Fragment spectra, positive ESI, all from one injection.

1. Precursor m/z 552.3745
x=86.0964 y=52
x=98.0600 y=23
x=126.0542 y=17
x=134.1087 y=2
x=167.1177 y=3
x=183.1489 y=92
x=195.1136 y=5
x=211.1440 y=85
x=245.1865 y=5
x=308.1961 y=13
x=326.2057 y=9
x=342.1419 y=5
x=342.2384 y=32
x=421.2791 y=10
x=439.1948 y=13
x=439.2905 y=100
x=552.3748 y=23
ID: C28H50N5O6+; most likely C28H49N5O6 as [M+H]+. No structure assigned. Likely class: Polypeptides. (p = 0.94). It comes off at 2.9 min.

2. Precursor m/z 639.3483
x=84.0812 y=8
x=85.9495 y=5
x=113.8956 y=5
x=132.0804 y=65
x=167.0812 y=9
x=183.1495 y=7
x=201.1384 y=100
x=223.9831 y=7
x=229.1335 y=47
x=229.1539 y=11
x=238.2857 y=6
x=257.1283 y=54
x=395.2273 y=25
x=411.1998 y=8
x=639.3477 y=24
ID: C33H47N6O7+; most likely C33H46N6O7 as [M+H]+. No structure assigned. (p = 0.96). It comes off at 2.9 min.

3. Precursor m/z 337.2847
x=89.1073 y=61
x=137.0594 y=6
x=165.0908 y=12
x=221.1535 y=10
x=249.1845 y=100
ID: C20H37N2O2+; most likely C20H36N2O2 as [M+H]+. No structure assigned. (p = 0.99). It comes off at 3.0 min.

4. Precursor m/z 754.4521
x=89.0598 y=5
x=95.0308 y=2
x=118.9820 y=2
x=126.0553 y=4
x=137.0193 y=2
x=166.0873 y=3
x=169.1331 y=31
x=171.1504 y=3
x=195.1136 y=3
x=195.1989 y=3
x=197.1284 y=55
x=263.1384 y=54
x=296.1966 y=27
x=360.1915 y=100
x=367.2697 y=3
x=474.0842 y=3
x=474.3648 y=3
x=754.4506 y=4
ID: The ion is C39H60N7O8+. Likely class: Polypeptides. (p = 0.92). It comes off at 3.1 min.

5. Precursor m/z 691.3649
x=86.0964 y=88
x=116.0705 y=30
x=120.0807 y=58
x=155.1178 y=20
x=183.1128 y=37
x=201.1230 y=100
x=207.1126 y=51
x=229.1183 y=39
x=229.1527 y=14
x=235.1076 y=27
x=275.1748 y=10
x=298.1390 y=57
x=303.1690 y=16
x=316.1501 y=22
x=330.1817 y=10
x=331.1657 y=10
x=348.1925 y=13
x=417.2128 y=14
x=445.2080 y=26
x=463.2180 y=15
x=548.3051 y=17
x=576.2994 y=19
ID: C33H51N6O10+; most likely C33H50N6O10 as [M+H]+. No structure assigned. Likely class: Polypeptides. (p = 0.98). It comes off at 3.1 min.

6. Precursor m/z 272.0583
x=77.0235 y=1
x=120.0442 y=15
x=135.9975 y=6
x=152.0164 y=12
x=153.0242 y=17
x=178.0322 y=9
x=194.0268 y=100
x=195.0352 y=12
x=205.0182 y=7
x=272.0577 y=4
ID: Best formula C11H13NO5S as [M+H]+; not identified further. It comes off at 3.2 min.

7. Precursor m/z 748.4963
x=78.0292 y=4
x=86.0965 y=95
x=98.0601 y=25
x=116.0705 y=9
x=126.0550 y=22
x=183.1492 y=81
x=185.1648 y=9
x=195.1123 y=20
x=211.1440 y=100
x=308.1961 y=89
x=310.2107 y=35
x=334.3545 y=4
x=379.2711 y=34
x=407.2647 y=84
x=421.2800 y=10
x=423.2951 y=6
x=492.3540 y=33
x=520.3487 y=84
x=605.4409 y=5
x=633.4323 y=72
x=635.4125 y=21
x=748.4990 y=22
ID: C38H66N7O8+; most likely C38H65N7O8 as [M+H]+. No structure assigned. (p = 0.99). It comes off at 3.2 min.

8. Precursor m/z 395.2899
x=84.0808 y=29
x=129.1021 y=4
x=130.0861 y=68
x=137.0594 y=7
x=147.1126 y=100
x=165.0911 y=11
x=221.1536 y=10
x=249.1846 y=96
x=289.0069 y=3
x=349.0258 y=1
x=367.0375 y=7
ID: C22H39N2O4+; most likely C22H38N2O4 as [M+H]+. No structure assigned. (p = 0.94). It comes off at 3.2 min.

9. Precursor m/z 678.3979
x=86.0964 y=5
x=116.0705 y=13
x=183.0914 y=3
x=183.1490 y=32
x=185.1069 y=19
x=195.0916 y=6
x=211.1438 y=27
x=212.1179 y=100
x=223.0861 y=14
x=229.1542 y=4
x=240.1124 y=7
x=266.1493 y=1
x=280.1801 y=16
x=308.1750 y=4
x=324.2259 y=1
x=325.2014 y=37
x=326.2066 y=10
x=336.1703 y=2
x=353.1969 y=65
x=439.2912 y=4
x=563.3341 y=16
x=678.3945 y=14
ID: No annotation. It comes off at 3.3 min.

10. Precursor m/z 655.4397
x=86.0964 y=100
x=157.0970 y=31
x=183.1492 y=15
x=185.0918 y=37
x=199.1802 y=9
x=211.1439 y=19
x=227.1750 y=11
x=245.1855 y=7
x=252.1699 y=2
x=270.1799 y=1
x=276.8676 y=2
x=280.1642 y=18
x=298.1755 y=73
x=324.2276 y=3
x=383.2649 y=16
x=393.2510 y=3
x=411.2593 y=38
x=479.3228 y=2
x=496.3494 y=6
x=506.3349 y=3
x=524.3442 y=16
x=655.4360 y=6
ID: C32H59N6O8+; most likely C32H58N6O8 as [M+H]+. No structure assigned. (p = 0.99). It comes off at 3.3 min.

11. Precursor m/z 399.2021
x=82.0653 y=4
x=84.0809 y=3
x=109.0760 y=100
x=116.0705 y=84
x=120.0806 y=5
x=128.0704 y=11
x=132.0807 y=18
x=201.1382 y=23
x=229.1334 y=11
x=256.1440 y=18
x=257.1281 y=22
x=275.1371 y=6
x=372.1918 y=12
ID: C21H27N4O4+; most likely C21H26N4O4 as [M+H]+. No structure assigned. (p = 0.99). It comes off at 3.3 min.
Candidates for C21H26N4O4 [M+H]+, with the chance of each: N#CCN1CCCC1C(=O)NC(Cc1ccccc1)C(=O)N1CCCC1C(=O)O (in silico) 0.17 | none of these 0.83

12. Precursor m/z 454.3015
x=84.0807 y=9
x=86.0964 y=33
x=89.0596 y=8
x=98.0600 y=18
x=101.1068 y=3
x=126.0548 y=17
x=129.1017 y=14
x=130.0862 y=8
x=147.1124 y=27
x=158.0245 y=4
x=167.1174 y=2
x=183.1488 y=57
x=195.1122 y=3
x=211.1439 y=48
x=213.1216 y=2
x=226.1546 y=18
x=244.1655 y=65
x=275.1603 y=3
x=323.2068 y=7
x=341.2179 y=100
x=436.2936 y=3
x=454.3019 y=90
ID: The ion is C22H40N5O5+. Likely class: Polypeptides. (p = 0.99). It comes off at 3.3 min.

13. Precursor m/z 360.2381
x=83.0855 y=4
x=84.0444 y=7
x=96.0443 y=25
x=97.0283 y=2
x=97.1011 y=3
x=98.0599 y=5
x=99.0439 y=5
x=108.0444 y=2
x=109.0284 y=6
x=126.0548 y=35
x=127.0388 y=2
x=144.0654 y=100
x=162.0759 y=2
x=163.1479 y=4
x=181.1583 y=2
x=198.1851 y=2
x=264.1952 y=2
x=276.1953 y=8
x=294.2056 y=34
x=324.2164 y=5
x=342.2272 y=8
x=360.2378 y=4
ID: The ion is C18H34NO6+. (p = 1.00). It comes off at 3.4 min.

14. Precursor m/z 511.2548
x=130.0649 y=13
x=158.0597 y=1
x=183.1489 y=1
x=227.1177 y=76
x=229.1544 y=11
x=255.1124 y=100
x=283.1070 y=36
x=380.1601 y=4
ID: C27H35N4O6+; most likely C27H34N4O6 as [M+H]+. No structure assigned. (p = 0.95). It comes off at 3.5 min.

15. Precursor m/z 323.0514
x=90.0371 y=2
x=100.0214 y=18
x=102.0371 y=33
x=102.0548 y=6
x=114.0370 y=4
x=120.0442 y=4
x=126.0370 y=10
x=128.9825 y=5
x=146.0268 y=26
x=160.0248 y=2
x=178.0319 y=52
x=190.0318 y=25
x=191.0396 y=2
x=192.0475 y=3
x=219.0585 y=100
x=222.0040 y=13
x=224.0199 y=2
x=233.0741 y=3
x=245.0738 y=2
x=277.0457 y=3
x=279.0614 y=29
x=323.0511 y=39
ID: The ion is C14H15N2O3S2+. (p = 1.00). It comes off at 3.5 min.

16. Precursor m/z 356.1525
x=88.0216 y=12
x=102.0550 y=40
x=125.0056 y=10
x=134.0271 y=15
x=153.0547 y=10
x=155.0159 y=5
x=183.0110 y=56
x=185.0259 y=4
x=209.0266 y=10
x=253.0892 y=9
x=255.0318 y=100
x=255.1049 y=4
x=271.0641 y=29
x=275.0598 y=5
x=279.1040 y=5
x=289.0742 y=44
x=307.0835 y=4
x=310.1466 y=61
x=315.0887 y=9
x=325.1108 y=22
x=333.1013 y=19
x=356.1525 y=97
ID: C17H26NO5S+; most likely C17H25NO5S as [M+H]+. No structure assigned. (p = 0.91). It comes off at 3.5 min.

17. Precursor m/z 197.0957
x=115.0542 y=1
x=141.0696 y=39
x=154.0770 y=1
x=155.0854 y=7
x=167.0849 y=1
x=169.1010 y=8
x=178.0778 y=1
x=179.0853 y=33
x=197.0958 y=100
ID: C14H13O+; most likely C14H12O as [M+H]+. No structure assigned. (p = 0.98). It comes off at 3.5 min.
Candidates for C14H12O [M+H]+, with the chance of each: 1-Keto-1,2,3,4-tetrahydrophenanthrene, O=C1CCCc2c1ccc1ccccc21 0.12 | 2,3-dihydro-1H-phenanthren-4-one, O=C1CCCc2ccc3ccccc3c21 0.06 | none of these 0.82

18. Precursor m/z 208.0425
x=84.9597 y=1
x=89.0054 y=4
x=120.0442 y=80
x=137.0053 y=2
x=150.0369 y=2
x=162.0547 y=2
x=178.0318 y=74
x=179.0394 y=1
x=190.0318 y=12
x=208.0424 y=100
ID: The ion is C10H10NO2S+. (p = 1.00). It comes off at 3.5 min.

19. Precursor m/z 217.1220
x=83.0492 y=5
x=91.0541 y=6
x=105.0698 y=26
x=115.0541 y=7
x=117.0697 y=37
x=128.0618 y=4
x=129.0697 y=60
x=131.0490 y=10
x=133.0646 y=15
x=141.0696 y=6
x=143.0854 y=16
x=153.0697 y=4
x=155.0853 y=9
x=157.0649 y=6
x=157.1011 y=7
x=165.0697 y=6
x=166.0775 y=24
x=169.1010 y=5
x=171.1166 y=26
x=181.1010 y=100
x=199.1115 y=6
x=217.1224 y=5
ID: The ion is C14H17O2+. (p = 1.00). It comes off at 3.6 min.

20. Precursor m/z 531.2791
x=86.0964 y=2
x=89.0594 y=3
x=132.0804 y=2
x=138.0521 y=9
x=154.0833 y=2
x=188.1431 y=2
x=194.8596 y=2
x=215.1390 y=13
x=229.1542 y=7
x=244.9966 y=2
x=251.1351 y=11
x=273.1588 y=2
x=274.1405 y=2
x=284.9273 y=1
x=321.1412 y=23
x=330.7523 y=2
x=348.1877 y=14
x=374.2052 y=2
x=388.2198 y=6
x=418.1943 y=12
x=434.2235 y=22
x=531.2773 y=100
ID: C25H40N4NaO7+; most likely C25H40N4O7 as [M+Na]+. No structure assigned. (p = 0.94). It comes off at 3.6 min.

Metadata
Organism: Pseudomonas
Instrument: Q Exactive
Study design: Bioactivity-guided fractionation of a crude Pseudomonas extract. The extract was separated by solid-phase extraction steps and numbered fractions, which were analysed by LC-MS/MS.
Preparation in this study: Crude Pseudomonas extract fractionated by SPE (20-100%) and numbered chromatographic fractions; LC-MS/MS on a Q Exactive.
Study: Fractions Pseudomonas
Tags: Bioactivity guided fractionation
Accession: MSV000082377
